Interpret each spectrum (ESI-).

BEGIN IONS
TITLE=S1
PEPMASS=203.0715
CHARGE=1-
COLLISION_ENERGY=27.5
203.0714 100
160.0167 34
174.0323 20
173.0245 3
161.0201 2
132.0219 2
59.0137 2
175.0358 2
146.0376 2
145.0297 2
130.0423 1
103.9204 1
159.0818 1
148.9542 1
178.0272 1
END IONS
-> Assigned ions: 145.0297 C9H5O2-, 59.0137 C2H3O2-. The ion is C12H11O3-. Confidence 1.00.

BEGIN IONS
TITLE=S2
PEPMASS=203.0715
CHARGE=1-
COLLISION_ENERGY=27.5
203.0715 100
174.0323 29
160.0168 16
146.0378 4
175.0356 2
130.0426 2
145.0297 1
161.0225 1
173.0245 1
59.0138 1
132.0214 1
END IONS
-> The ion is C12H11O3-. Confidence 1.00.

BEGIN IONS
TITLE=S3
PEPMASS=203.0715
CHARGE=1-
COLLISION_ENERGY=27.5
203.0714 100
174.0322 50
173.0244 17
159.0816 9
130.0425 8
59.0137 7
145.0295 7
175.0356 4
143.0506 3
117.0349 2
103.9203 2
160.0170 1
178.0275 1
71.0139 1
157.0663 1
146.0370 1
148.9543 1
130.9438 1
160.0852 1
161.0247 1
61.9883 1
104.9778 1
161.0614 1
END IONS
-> Peaks explained: 159.0816 C11H11O-, 145.0295 C9H5O2-, 143.0506 C10H7O-, 117.0349 C8H5O-, 59.0137 C2H3O2-. The ion is C12H11O3-. Confidence 1.00.

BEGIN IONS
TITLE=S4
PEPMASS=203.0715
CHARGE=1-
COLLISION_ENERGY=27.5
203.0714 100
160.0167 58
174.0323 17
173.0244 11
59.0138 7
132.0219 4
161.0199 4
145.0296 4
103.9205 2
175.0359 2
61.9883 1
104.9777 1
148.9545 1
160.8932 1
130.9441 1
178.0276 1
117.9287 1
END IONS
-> The ion is C12H11O3-. Confidence 1.00.

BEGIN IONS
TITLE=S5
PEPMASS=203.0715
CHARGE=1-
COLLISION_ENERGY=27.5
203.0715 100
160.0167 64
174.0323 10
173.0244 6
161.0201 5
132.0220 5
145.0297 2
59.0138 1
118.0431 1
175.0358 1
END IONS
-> The ion is C12H11O3-. Confidence 1.00.

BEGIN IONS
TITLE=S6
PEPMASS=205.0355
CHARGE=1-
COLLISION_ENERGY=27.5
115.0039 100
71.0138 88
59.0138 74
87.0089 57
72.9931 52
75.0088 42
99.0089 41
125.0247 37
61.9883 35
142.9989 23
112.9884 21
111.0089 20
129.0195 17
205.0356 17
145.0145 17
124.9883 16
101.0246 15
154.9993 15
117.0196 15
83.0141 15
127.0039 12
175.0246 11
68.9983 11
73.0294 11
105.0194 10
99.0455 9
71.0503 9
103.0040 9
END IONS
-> The ion is C7H9O7-. Confidence 1.00.

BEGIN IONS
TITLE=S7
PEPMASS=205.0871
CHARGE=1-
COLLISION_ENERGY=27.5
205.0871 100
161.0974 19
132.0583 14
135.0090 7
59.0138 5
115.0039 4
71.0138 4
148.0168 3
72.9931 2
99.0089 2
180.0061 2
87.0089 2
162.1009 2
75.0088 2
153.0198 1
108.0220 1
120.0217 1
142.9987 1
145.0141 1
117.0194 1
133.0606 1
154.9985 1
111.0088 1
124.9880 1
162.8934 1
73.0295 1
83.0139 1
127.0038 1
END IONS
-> The ion is C12H13O3-. Confidence 1.00.

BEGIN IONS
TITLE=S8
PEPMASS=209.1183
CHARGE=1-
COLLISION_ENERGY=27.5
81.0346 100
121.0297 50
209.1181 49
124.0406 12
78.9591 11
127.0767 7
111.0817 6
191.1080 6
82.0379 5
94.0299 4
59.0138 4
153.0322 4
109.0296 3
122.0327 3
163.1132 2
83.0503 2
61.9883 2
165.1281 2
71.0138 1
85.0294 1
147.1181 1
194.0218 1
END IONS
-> Assigned ions: 127.0767 C7H11O2-, 121.0297 C7H5O2-, 111.0817 C7H11O-, 81.0346 C5H5O-. The ion is C12H17O3-. Confidence 0.99.

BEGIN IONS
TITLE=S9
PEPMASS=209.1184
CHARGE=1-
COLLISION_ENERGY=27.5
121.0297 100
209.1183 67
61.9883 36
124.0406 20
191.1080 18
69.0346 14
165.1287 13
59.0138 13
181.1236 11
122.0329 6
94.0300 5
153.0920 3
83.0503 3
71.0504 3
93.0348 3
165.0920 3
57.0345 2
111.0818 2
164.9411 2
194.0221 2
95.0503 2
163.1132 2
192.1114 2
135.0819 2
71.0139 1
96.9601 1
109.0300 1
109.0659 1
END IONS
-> Main product ions: 191.1080 C12H15O2-, 121.0297 C7H5O2-, 69.0346 C4H5O-. The ion is C12H17O3-. Confidence 1.00.

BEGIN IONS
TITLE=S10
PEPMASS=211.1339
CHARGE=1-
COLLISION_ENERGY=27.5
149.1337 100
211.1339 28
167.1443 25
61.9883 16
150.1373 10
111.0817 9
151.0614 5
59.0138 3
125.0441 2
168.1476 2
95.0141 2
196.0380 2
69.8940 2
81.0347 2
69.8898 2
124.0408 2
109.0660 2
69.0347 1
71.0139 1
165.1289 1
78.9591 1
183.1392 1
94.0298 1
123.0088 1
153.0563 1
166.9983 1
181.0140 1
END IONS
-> The ion is C12H19O3-. Confidence 0.99.

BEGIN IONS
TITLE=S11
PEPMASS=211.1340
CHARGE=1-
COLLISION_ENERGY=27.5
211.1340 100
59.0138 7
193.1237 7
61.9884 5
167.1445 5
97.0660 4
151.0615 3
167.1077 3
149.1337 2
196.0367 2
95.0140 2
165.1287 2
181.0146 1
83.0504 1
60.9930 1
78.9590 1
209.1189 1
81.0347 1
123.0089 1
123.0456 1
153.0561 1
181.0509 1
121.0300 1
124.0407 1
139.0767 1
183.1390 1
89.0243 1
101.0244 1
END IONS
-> Main product ions: 193.1237 C12H17O2-, 167.1445 C11H19O-, 97.0660 C6H9O-, 59.0138 C2H3O2-. The ion is C12H19O3-. Confidence 1.00.

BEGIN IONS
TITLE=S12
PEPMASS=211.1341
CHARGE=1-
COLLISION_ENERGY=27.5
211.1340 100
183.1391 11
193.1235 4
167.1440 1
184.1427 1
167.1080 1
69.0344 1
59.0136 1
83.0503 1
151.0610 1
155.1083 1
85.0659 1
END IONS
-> The ion is C12H19O3-. Class: Fatty Acyls. Confidence 1.00.

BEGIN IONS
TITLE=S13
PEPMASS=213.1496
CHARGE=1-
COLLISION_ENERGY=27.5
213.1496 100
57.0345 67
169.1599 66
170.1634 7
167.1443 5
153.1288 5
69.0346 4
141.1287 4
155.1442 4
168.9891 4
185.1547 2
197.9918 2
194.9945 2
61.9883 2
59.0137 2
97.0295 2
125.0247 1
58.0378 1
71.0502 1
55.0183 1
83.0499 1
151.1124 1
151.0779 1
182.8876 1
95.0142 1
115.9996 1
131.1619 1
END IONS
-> Fragment formulas: 169.1599 C11H21O-, 167.1443 C11H19O-, 153.1288 C10H17O-, 57.0345 C3H5O-. The ion is C12H21O3-. Confidence 1.00.

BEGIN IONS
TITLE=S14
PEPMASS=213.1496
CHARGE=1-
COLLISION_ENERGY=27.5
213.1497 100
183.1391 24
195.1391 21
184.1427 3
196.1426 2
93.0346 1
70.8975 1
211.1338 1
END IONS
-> Main product ions: 195.1391 C12H19O2-, 183.1391 C11H19O2-. The ion is C12H21O3-. Confidence 1.00.

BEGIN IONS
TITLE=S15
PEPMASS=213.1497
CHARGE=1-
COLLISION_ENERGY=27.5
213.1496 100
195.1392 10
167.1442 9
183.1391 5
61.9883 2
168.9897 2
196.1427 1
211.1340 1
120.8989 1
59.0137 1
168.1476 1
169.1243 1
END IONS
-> The ion is C12H21O3-. Confidence 1.00.

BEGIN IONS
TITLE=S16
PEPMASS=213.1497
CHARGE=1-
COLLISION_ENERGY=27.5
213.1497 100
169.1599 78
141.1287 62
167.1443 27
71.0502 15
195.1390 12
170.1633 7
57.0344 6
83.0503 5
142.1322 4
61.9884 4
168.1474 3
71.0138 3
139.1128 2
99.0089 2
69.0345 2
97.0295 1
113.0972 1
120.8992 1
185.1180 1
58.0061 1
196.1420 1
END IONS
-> The ion is C12H21O3-. Confidence 1.00.

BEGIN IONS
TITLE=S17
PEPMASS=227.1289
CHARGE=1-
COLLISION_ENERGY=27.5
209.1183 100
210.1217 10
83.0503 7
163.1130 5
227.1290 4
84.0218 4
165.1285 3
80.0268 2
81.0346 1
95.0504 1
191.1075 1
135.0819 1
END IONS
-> Peaks explained: 209.1183 C12H17O3-, 163.1130 C11H15O-, 83.0503 C5H7O-. The ion is C12H19O4-. Confidence 1.00.

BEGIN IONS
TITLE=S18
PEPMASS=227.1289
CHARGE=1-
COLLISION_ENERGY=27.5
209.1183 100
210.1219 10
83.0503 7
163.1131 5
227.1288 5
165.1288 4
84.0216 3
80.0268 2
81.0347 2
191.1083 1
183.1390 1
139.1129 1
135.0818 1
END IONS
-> The ion is C12H19O4-. Confidence 1.00.

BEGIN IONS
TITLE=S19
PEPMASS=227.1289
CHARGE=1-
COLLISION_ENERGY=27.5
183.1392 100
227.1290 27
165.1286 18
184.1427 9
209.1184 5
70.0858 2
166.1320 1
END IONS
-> The ion is C12H19O4-. Class: Fatty Acyls. Confidence 1.00.

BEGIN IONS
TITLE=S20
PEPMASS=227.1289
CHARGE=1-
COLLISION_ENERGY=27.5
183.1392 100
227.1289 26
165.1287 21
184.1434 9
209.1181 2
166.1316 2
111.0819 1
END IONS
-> The ion is C12H19O4-. Class: Fatty Acyls. Confidence 1.00.

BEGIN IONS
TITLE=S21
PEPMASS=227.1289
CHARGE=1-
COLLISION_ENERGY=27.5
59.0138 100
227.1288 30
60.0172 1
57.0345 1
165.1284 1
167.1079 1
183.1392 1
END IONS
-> The ion is C12H19O4-. Confidence 0.99.

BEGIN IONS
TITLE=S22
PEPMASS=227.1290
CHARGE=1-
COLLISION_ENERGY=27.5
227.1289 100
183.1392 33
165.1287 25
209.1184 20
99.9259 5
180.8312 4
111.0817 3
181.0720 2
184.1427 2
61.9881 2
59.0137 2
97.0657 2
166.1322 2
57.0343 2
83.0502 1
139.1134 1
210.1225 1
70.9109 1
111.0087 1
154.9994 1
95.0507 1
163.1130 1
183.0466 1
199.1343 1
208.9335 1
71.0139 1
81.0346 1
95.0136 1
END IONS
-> The ion is C12H19O4-. Class: Fatty Acyls. Confidence 1.00.

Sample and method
Study organism: Coriandrum sativum
Instrument: Q Exactive
Dataset: Reference metabolome of Coriandrum sativum, several tissues, redundant spectra removed
